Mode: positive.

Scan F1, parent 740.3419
{322.156, 90} (C19H20N3O2+)
{320.160, 79}
{315.144, 104} (C15H23O7+)
{299.140, 93} (C17H19N2O3+)
{277.135, 134} (C18H17N2O+)
{260.107, 76} (C18H14NO+)
{235.145, 85} (C13H19N2O2+)
{187.087, 204} (C11H11N2O+)
{159.092, 999} (C10H11N2+)
{157.097, 80} (C7H13N2O2+)
{136.076, 645} (C8H10NO+)
{130.065, 90} (C9H8N+)
{72.081, 175} (C4H10N+)
{70.066, 128} (C4H8N+)
-> Likely formula C39H45N7O8 ([M+H]+, ion C39H46N7O8+). Likely class: Carboxylic acids and derivatives. (p = 0.98). Retention 4.2 min.
Candidates for C39H45N7O8 [M+H]+, with the chance of each: CC1NC(=O)C(Cc2c[nH]c3ccccc23)NC(=O)C(Cc2ccc(O)cc2)NC(=O)C(Cc2ccc(O)cc2)NC(=O)C(C(C)C)NC(=O)CNC1=O (in silico) (0.09) | CC1NC(=O)CNC(=O)C(C(C)C)NC(=O)C(Cc2ccc(O)cc2)NC(=O)C(Cc2ccc(O)cc2)NC(=O)C(Cc2c[nH]c3ccccc23)NC1=O (in silico) (0.04) | none of these (0.87)

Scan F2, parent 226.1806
{226.181, 999} (C13H24NO2+ precursor)
{181.159, 127} (C12H21O+ (loss of CH3NO))
{180.175, 810} (C12H22N+ (loss of CH2O2))
{163.148, 433} (C12H19+ (loss of CH5NO2))
{121.101, 199} (C9H13+)
{107.086, 212} (C8H11+)
{97.101, 240} (C7H13+)
{95.086, 316} (C7H11+)
{93.070, 143} (C7H9+)
{83.086, 351} (C6H11+)
{81.070, 360} (C6H9+)
{69.070, 156} (C5H9+)
{67.055, 131} (C5H7+)
{55.055, 153} (C4H7+)
-> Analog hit: FA 13:1;O2 | [M+H-H2O]+ | delta -0.9840 | +HN -O. Ion formula C13H24NO2+. Suggests O replaced by NH (such as acid to amide). The formula is firmer than the structure. Retention 4.4 min.

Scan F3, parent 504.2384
{375.195, 546} (C17H31N2O5S+)
{340.158, 999} (C17H26NO4S+)
{331.206, 814} (C16H31N2O3S+)
{315.174, 979} (C15H27N2O3S+)
{228.178, 481} (C13H26NS+)
{212.146, 271} (C12H22NS+)
{211.152, 729} (C13H23S+)
{209.136, 358} (C13H21S+)
{170.190, 496} (C11H24N+)
{162.022, 402} (C5H8NO3S+)
{130.050, 338} (C5H8NO3+)
{111.026, 432} (C6H7S+)
{95.086, 462} (C7H11+)
{81.070, 353} (C6H9+)
-> Likely formula C22H37N3O8S ([M+H]+, ion C22H38N3O8S+). Likely class: Carboxylic acids and derivatives. (p = 0.95). Retention 4.4 min.

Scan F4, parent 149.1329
{149.133, 999} (C11H17+ precursor)
{122.019, 48}
{121.101, 226} (C9H13+ (loss of C2H4))
{107.086, 435} (C8H11+ (loss of C3H6))
{107.049, 27}
{95.086, 31} (C7H11+ (loss of C4H6))
{94.073, 26}
{93.070, 555} (C7H9+ (loss of C4H8))
{91.054, 45} (C7H7+ (loss of C4H10))
{81.070, 390} (C6H9+ (loss of C5H8))
{79.054, 157} (C6H7+ (loss of C5H10))
{69.070, 72} (C5H9+ (loss of C6H8))
{67.055, 119} (C5H7+ (loss of C6H10))
{55.055, 40} (C4H7+ (loss of C7H10))
-> Ion formula C11H17+; adduct and structure open. (p = 1.00). Retention 4.4 min.

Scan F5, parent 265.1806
{265.180, 991} (C16H25O3+ precursor)
{247.170, 293} (C16H23O2+ (loss of H2O))
{219.175, 208} (C15H23O+ (loss of CH2O2))
{206.163, 68}
{205.159, 999} (C14H21O+ (loss of C2H4O2))
{201.164, 77} (C15H21+ (loss of CH2O2 + H2O))
{191.107, 67} (C12H15O2+ (loss of C4H10O))
{179.143, 68} (C12H19O+ (loss of C4H6O2))
{159.117, 112} (C12H15+)
{149.096, 93} (C10H13O+)
{145.101, 119} (C11H13+)
{135.081, 76} (C9H11O+)
{131.086, 68} (C10H11+)
{107.086, 92} (C8H11+)
-> Ion formula C16H25O3+; adduct and structure open. (p = 1.00). Retention 4.4 min.

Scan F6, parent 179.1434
{179.143, 999} (C12H19O+ precursor)
{161.133, 512} (C12H17+ (loss of H2O))
{135.117, 211} (C10H15+ (loss of C2H4O))
{133.101, 192} (C10H13+ (loss of C2H6O))
{121.101, 97} (C9H13+ (loss of C3H6O))
{119.086, 264} (C9H11+ (loss of C3H8O))
{105.070, 155} (C8H9+ (loss of C4H10O))
{95.086, 309} (C7H11+ (loss of C5H8O))
{93.070, 171} (C7H9+ (loss of C5H10O))
{91.054, 103} (C7H7+ (loss of C5H12O))
{81.070, 232} (C6H9+ (loss of C6H10O))
{69.070, 148} (C5H9+)
{67.055, 130} (C5H7+)
{56.965, 101}
-> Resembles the [M+H-2H2O]+ spectrum of 12-Hydroxy lauric acid (O=C(O)CCCCCCCCCCCO, m/z 181.1587); the precursor differs by -H2. Ion formula C12H19O+. The scaffold is a hypothesis. Retention 4.5 min.

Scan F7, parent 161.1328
{161.133, 999} (C12H17+ precursor)
{133.101, 405} (C10H13+ (loss of C2H4))
{120.089, 32}
{119.086, 627} (C9H11+ (loss of C3H6))
{117.070, 26} (C9H9+ (loss of C3H8))
{105.070, 395} (C8H9+ (loss of C4H8))
{95.086, 59} (C7H11+ (loss of C5H6))
{93.070, 76} (C7H9+ (loss of C5H8))
{91.054, 296} (C7H7+ (loss of C5H10))
{81.070, 112} (C6H9+ (loss of C6H8))
{79.055, 35} (C6H7+ (loss of C6H10))
{69.070, 36} (C5H9+ (loss of C7H8))
{67.055, 78} (C5H7+ (loss of C7H10))
{55.055, 26} (C4H7+)
-> Ion formula C12H17+; adduct and structure open. (p = 0.99). Retention 4.5 min.

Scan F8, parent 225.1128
{225.112, 292} (C12H17O4+ precursor)
{180.110, 68}
{179.107, 999} (C11H15O2+ (loss of CH2O2))
{123.044, 570} (C7H7O2+)
{109.029, 53} (C6H5O2+)
{81.034, 172} (C5H5O+)
{71.086, 31}
-> Likely formula C12H16O4 ([M+H]+, ion C12H17O4+). (p = 0.99). Retention 4.5 min.

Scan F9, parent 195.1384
{195.138, 278} (C12H19O2+ precursor)
{177.128, 307} (C12H17O+ (loss of H2O))
{149.133, 204} (C11H17+ (loss of CH2O2))
{136.047, 240}
{135.117, 999} (C10H15+ (loss of C2H4O2))
{135.044, 474}
{131.974, 211}
{121.065, 191} (C8H9O+ (loss of C4H10O))
{113.964, 477}
{107.086, 286} (C8H11+ (loss of C4H8O2))
{93.070, 626} (C7H9+)
{84.960, 278}
{81.070, 245} (C6H9+)
{79.055, 219} (C6H7+)
-> Likely formula C12H18O2 ([M+H]+, ion C12H19O2+). (p = 0.93). Retention 4.5 min.

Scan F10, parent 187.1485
{187.148, 999} (C14H19+ precursor)
{159.117, 128} (C12H15+ (loss of C2H4))
{146.060, 136}
{145.101, 359} (C11H13+ (loss of C3H6))
{144.081, 45}
{133.101, 67} (C10H13+ (loss of C4H6))
{131.086, 301} (C10H11+ (loss of C4H8))
{119.086, 61} (C9H11+ (loss of C5H8))
{118.065, 50}
{117.070, 106} (C9H9+ (loss of C5H10))
{107.086, 48} (C8H11+ (loss of C6H8))
{105.070, 93} (C8H9+ (loss of C6H10))
{93.070, 42} (C7H9+ (loss of C7H10))
{91.054, 44} (C7H7+ (loss of C7H12))
-> Ion formula C14H19+; adduct and structure open. (p = 1.00). Retention 4.6 min.

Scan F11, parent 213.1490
{171.138, 999}
{167.143, 440} (C11H19O+ (loss of CH2O2))
{107.086, 423} (C8H11+)
{97.101, 590} (C7H13+)
{93.070, 476} (C7H9+)
{83.086, 367} (C6H11+)
{83.049, 412} (C5H7O+)
{81.070, 437} (C6H9+)
{79.055, 534} (C6H7+)
{69.070, 279} (C5H9+)
{69.034, 361} (C4H5O+)
{67.055, 310} (C5H7+)
{57.070, 738} (C4H9+)
{55.055, 509} (C4H7+)
-> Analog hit: FA 13:1;O2 | [M+H-H2O]+ | delta -14.0157 | -CH2. Ion formula C12H21O3+. The formula is firmer than the structure. Retention 4.6 min.

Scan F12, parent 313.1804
{313.180, 999} (C20H25O3+ precursor)
{267.175, 75} (C19H23O+ (loss of CH2O2))
{252.151, 62}
{197.096, 35}
{185.097, 142} (C13H13O+)
{160.084, 61}
{159.081, 999} (C11H11O+)
{157.101, 79} (C12H13+)
{95.086, 34}
-> Ion formula C20H25O3+; adduct and structure open. Likely class: Prenol lipids. (p = 1.00). Retention 4.6 min.

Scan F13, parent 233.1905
{233.190, 999} (C16H25O+ precursor)
{215.180, 230} (C16H23+ (loss of H2O))
{163.039, 136}
{161.132, 151} (C12H17+ (loss of C4H8O))
{149.097, 458} (C10H13O+ (loss of C6H12))
{147.117, 137} (C11H15+ (loss of C5H10O))
{145.101, 134} (C11H13+ (loss of C5H12O))
{135.117, 155} (C10H15+ (loss of C6H10O))
{133.101, 169} (C10H13+)
{121.101, 155} (C9H13+)
{107.086, 118} (C8H11+)
{81.070, 119} (C6H9+)
{62.982, 169}
{55.055, 111} (C4H7+)
-> Ion formula C16H25O+; adduct and structure open. (p = 1.00). Retention 4.7 min.

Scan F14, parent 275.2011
{275.201, 999} (C18H27O2+ precursor)
{257.191, 103} (C18H25O+ (loss of H2O))
{161.133, 88} (C12H17+)
{159.117, 172} (C12H15+)
{147.117, 300} (C11H15+)
{145.101, 155} (C11H13+)
{133.101, 320} (C10H13+)
{131.086, 121} (C10H11+)
{119.086, 236} (C9H11+)
{107.086, 83} (C8H11+)
{105.070, 232} (C8H9+)
{95.086, 107} (C7H11+)
{93.070, 102} (C7H9+)
{81.070, 86} (C6H9+)
-> Ion formula C18H27O2+; adduct and structure open. Likely class: Fatty Acyls. (p = 1.00). Retention 4.7 min.

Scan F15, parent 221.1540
{221.154, 431} (C14H21O2+ precursor)
{203.143, 285} (C14H19O+ (loss of H2O))
{185.133, 188} (C14H17+ (loss of 2 H2O))
{161.133, 999} (C12H17+ (loss of C2H4O2))
{161.097, 135} (C11H13O+ (loss of C3H8O))
{147.080, 160} (C10H11O+ (loss of C4H10O))
{133.101, 243} (C10H13+ (loss of C4H8O2))
{119.086, 583} (C9H11+)
{107.086, 202} (C8H11+)
{105.070, 383} (C8H9+)
{93.070, 188} (C7H9+)
{91.054, 163} (C7H7+)
{81.070, 170} (C6H9+)
{79.054, 154} (C6H7+)
-> Likely formula C14H20O2 ([M+H]+, ion C14H21O2+). (p = 0.84). Retention 4.7 min.

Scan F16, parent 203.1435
{203.143, 999} (C14H19O+ precursor)
{185.132, 161} (C14H17+ (loss of H2O))
{161.133, 75} (C12H17+ (loss of C2H2O))
{161.096, 69} (C11H13O+ (loss of C3H6))
{159.117, 71} (C12H15+ (loss of C2H4O))
{147.117, 73} (C11H15+ (loss of C3H4O))
{147.080, 229} (C10H11O+ (loss of C4H8))
{143.086, 97} (C11H11+ (loss of C3H8O))
{133.101, 69} (C10H13+ (loss of C4H6O))
{129.070, 80} (C10H9+ (loss of C4H10O))
{119.086, 100} (C9H11+ (loss of C5H8O))
{117.070, 68} (C9H9+ (loss of C5H10O))
{105.070, 92} (C8H9+ (loss of C6H10O))
{91.055, 112} (C7H7+)
-> Ion formula C14H19O+; adduct and structure open. (p = 1.00). Retention 4.7 min.

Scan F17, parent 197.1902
{197.190, 999} (C13H25O+ precursor)
{123.117, 83} (C9H15+ (loss of C4H10O))
{109.101, 218} (C8H13+ (loss of C5H12O))
{97.101, 85} (C7H13+)
{95.086, 464} (C7H11+)
{85.101, 186} (C6H13+)
{83.086, 100} (C6H11+)
{81.070, 381} (C6H9+)
{71.086, 390} (C5H11+)
{71.050, 676} (C4H7O+)
{69.070, 152} (C5H9+)
{67.055, 231} (C5H7+)
{57.070, 258} (C4H9+)
{55.055, 93} (C4H7+)
-> Ion formula C13H25O+; adduct and structure open. (p = 1.00). Retention 4.9 min.

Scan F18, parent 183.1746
{131.975, 96}
{123.117, 104} (C9H15+ (loss of C3H8O))
{113.964, 163}
{109.101, 431} (C8H13+ (loss of C4H10O))
{97.102, 116} (C7H13+ (loss of C5H10O))
{96.089, 102}
{95.086, 999} (C7H11+ (loss of C5H12O))
{85.065, 90} (C5H9O+ (loss of C7H14))
{83.086, 268} (C6H11+)
{81.070, 393} (C6H9+)
{69.070, 128} (C5H9+)
{67.055, 427} (C5H7+)
{56.965, 134}
{55.055, 288} (C4H7+)
-> Ion formula C12H23O+; adduct and structure open. (p = 1.00). Retention 4.9 min.
Candidates for C12H22O [M+H]+, with the chance of each: dodec-6-en-2-one, CCCCCC=CCCCC(C)=O (0.05) | none of these (0.95)

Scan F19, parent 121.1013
{121.101, 640} (C9H13+ precursor)
{105.070, 228} (C8H9+ (loss of CH4))
{103.054, 62}
{99.003, 52}
{97.008, 154}
{95.049, 64}
{94.073, 38}
{93.070, 999} (C7H9+ (loss of C2H4))
{91.054, 141} (C7H7+ (loss of C2H6))
{79.055, 523} (C6H7+ (loss of C3H6))
{78.997, 49}
{70.942, 39}
{67.055, 62} (C5H7+ (loss of C4H6))
{55.055, 120} (C4H7+ (loss of C5H6))
-> Ion formula C9H13+; adduct and structure open. (p = 1.00). Retention 5.0 min.

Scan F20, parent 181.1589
{181.159, 999} (C12H21O+ precursor)
{163.148, 894} (C12H19+ (loss of H2O))
{121.101, 374} (C9H13+ (loss of C3H8O))
{111.081, 192} (C7H11O+ (loss of C5H10))
{109.101, 210} (C8H13+ (loss of C4H8O))
{107.086, 500} (C8H11+ (loss of C4H10O))
{97.101, 420} (C7H13+ (loss of C5H8O))
{95.086, 424} (C7H11+ (loss of C5H10O))
{93.070, 251} (C7H9+ (loss of C5H12O))
{83.086, 732} (C6H11+ (loss of C6H10O))
{81.070, 497} (C6H9+)
{69.070, 447} (C5H9+)
{67.055, 201} (C5H7+)
{55.055, 427} (C4H7+)
-> Ion formula C12H21O+; adduct and structure open. (p = 1.00). Retention 5.0 min.

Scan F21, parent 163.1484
{163.148, 999} (C12H19+ precursor)
{135.117, 131} (C10H15+ (loss of C2H4))
{121.101, 454} (C9H13+ (loss of C3H6))
{113.964, 48}
{107.086, 707} (C8H11+ (loss of C4H8))
{95.086, 301} (C7H11+ (loss of C5H8))
{93.070, 386} (C7H9+ (loss of C5H10))
{91.054, 30} (C7H7+ (loss of C5H12))
{83.086, 96} (C6H11+ (loss of C6H8))
{81.070, 310} (C6H9+ (loss of C6H10))
{79.054, 144} (C6H7+ (loss of C6H12))
{69.070, 109} (C5H9+ (loss of C7H10))
{67.055, 62} (C5H7+ (loss of C7H12))
{55.055, 44} (C4H7+)
-> Ion formula C12H19+; adduct and structure open. (p = 0.99). Retention 5.0 min.

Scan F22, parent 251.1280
{251.128, 999} (C14H19O4+ precursor)
{206.127, 75}
{205.122, 957} (C13H17O2+ (loss of CH2O2))
{193.083, 57}
{149.060, 203} (C9H9O2+)
{135.044, 465} (C8H7O2+)
{119.086, 53} (C9H11+)
{107.049, 54} (C7H7O+)
{99.080, 135} (C6H11O+)
{85.101, 54} (C6H13+)
{81.070, 92} (C6H9+)
{71.086, 226} (C5H11+)
{67.055, 81} (C5H7+)
{57.070, 105} (C4H9+)
-> Likely formula C14H18O4 ([M+H]+, ion C14H19O4+). (p = 0.87). Retention 5.0 min.

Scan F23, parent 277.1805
{277.180, 773} (C17H25O3+ precursor)
{236.173, 69}
{235.170, 999} (C15H23O2+ (loss of C2H2O))
{212.946, 56}
{179.107, 113} (C11H15O2+ (loss of C6H10O))
{149.133, 58} (C11H17+)
{135.117, 97} (C10H15+)
{123.044, 44} (C7H7O2+)
{121.101, 200} (C9H13+)
{107.086, 90} (C8H11+)
{93.070, 57} (C7H9+)
{81.070, 100} (C6H9+)
{67.055, 47} (C5H7+)
{57.070, 155} (C4H9+)
-> Ion formula C17H25O3+; adduct and structure open. (p = 1.00). Retention 5.1 min.

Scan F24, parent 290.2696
{290.269, 999} (C16H36NO3+ precursor)
{284.718, 23}
{273.185, 32}
{243.249, 32}
{242.248, 442} (C15H32NO+ (loss of CH4O2))
{122.081, 122} (C4H12NO3+)
{118.086, 42} (C5H12NO2+)
{101.917, 23}
{88.076, 116} (C4H10NO+)
{74.060, 77} (C3H8NO+)
{71.086, 52} (C5H11+)
{58.066, 53} (C3H8N+)
{57.070, 44} (C4H9+)
{56.050, 68} (C3H6N+)
-> Ion formula C16H36NO3+; adduct and structure open. Likely class: Organonitrogen compounds. (p = 0.99). Retention 5.1 min.

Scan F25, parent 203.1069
{203.107, 999} (C13H15O2+ precursor)
{185.096, 249} (C13H13O+ (loss of H2O))
{175.112, 103} (C12H15O+ (loss of CO))
{175.076, 76} (C11H11O2+ (loss of C2H4))
{174.068, 30}
{173.096, 24} (C12H13O+ (loss of CH2O))
{162.100, 22}
{161.096, 412} (C11H13O+ (loss of C2H2O))
{160.089, 23}
{147.081, 61} (C10H11O+ (loss of C3H4O))
{133.101, 27} (C10H13+ (loss of C3H2O2))
{121.065, 55} (C8H9O+ (loss of C5H6O))
{105.070, 31} (C8H9+ (loss of C5H6O2))
{95.049, 25} (C6H7O+)
-> Ion formula C13H15O2+; adduct and structure open. (p = 0.97). Retention 5.1 min.

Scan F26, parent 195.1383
{195.138, 588} (C12H19O2+ precursor)
{167.143, 816} (C11H19O+ (loss of CO))
{149.133, 786} (C11H17+ (loss of CH2O2))
{139.075, 360} (C8H11O2+ (loss of C4H8))
{135.044, 505}
{125.096, 378} (C8H13O+ (loss of C4H6O))
{113.964, 422}
{111.081, 822} (C7H11O+ (loss of C5H8O))
{109.101, 999} (C8H13+ (loss of C4H6O2))
{107.086, 203} (C8H11+ (loss of C4H8O2))
{95.086, 276} (C7H11+)
{93.070, 170} (C7H9+)
{84.960, 166}
{57.070, 752} (C4H9+)
-> Ion formula C12H19O2+; adduct and structure open. (p = 1.00). Retention 5.2 min.

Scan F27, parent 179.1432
{179.143, 999} (C12H19O+ precursor)
{175.028, 344}
{161.132, 516} (C12H17+ (loss of H2O))
{137.096, 113} (C9H13O+ (loss of C3H6))
{135.117, 187} (C10H15+ (loss of C2H4O))
{133.101, 141} (C10H13+ (loss of C2H6O))
{123.080, 121} (C8H11O+ (loss of C4H8))
{121.101, 163} (C9H13+ (loss of C3H6O))
{119.086, 256} (C9H11+ (loss of C3H8O))
{105.070, 139} (C8H9+ (loss of C4H10O))
{95.086, 339} (C7H11+ (loss of C5H8O))
{93.070, 191} (C7H9+ (loss of C5H10O))
{81.070, 275} (C6H9+ (loss of C6H10O))
{56.965, 466}
-> Ion formula C12H19O+; adduct and structure open. (p = 1.00). Retention 5.4 min.

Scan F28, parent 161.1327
{161.133, 999} (C12H17+ precursor)
{134.104, 38}
{133.101, 355} (C10H13+ (loss of C2H4))
{120.089, 42}
{119.086, 713} (C9H11+ (loss of C3H6))
{111.969, 41}
{105.070, 360} (C8H9+ (loss of C4H8))
{95.086, 64} (C7H11+ (loss of C5H6))
{93.070, 88} (C7H9+ (loss of C5H8))
{91.054, 217} (C7H7+ (loss of C5H10))
{81.070, 125} (C6H9+ (loss of C6H8))
{79.055, 51} (C6H7+ (loss of C6H10))
{69.070, 34} (C5H9+ (loss of C7H8))
{67.054, 82} (C5H7+ (loss of C7H10))
-> Ion formula C12H17+; adduct and structure open. (p = 0.99) Co-elutes with F27, which gives this ion as a fragment: possibly formed in the source. Retention 5.4 min.

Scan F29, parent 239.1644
{239.164, 450} (C14H23O3+ precursor)
{221.154, 354} (C14H21O2+ (loss of H2O))
{179.143, 467} (C12H19O+ (loss of C2H4O2))
{161.133, 989} (C12H17+ (loss of C2H6O3))
{133.101, 185} (C10H13+)
{129.055, 516} (C6H9O3+)
{121.101, 598} (C9H13+)
{119.086, 267} (C9H11+)
{111.044, 324} (C6H7O2+)
{95.086, 999} (C7H11+)
{93.070, 530} (C7H9+)
{81.070, 469} (C6H9+)
{79.054, 185} (C6H7+)
{69.070, 298} (C5H9+)
-> Ion formula C14H23O3+; adduct and structure open. (p = 1.00). Retention 5.5 min.

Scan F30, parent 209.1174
{209.118, 99} (C12H17O3+ precursor)
{191.107, 999} (C12H15O2+ (loss of H2O))
{167.107, 56} (C10H15O2+ (loss of C2H2O))
{153.092, 203} (C9H13O2+ (loss of C3H4O))
{149.061, 56} (C9H9O2+ (loss of C3H8O))
{123.117, 56} (C9H15+ (loss of C3H2O3))
{121.101, 78} (C9H13+ (loss of C3H4O3))
{109.029, 72} (C6H5O2+)
{107.049, 128} (C7H7O+)
{95.049, 52} (C6H7O+)
{84.960, 78}
{79.055, 70} (C6H7+)
{71.086, 82} (C5H11+)
{57.070, 85} (C4H9+)
-> Ion formula C12H17O3+; adduct and structure open. (p = 1.00). Retention 5.7 min.

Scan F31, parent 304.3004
{304.301, 999} (C21H38N+ precursor)
{264.802, 49}
{242.764, 61}
{234.053, 51}
{212.237, 361} (C14H30N+ (loss of C7H8))
{178.941, 49}
{161.902, 45}
{91.054, 448} (C7H7+)
{58.066, 252} (C3H8N+)
-> [M]+ of C21H38N: Benzododecinium, CCCCCCCCCCCC[N+](C)(C)Cc1ccccc1, or an isomer much like it. Likely class: Benzene and substituted derivatives. (p = 0.94). Retention 6.2 min.
Candidates for C21H38N [M]+, with the chance of each: Benzododecinium, CCCCCCCCCCCC[N+](C)(C)Cc1ccccc1 (0.94) | none of these (0.06)

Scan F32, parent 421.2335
{421.233, 999} (C18H39NaO7P+ precursor)
{321.144, 332} (C12H27NaO6P+)
{221.055, 116} (C6H15NaO5P+)
{203.045, 65} (C6H13NaO4P+)
{146.982, 417} (C2H5NaO4P+)
{130.951, 38}
{113.096, 39} (C7H13O+)
{103.862, 41}
{102.891, 39}
{96.002, 35}
{90.976, 36}
{84.028, 40}
{67.031, 39}
-> Likely formula C18H39O7P ([M+Na]+, ion C18H39NaO7P+). (p = 0.97). Retention 6.6 min.
Candidates for C18H39O7P [M+Na]+, with the chance of each: Tri(butoxyethyl)phosphate, CCCCOCCOP(=O)(OCCOCCCC)OCCOCCCC (0.17) | none of these (0.83)

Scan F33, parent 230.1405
{230.141, 999} (C12H16N5+ precursor)
{189.094, 41}
{148.087, 122} (C8H10N3+ (loss of C4H6N2))
{124.087, 109} (C6H10N3+)
{114.880, 37}
{95.054, 33}
{82.065, 43} (C5H8N+)
{62.980, 36}
-> Ion formula C12H16N5+; adduct and structure open. (p = 0.91). Retention 8.3 min.

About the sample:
Organism or sample type: Pseudomonas psychrophila
Mass spectrometer: Q Exactive
Study design: Extracts of Pseudomonas psychrophila isolates from cheese were profiled by untargeted LC-MS/MS. Some cultures were grown with added iron (3 mM Fe), alongside blanks and standard mixes.
Preparation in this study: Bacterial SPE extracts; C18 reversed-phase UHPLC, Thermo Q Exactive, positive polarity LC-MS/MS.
Method: C18 RP, positive, Q Exactive
Title: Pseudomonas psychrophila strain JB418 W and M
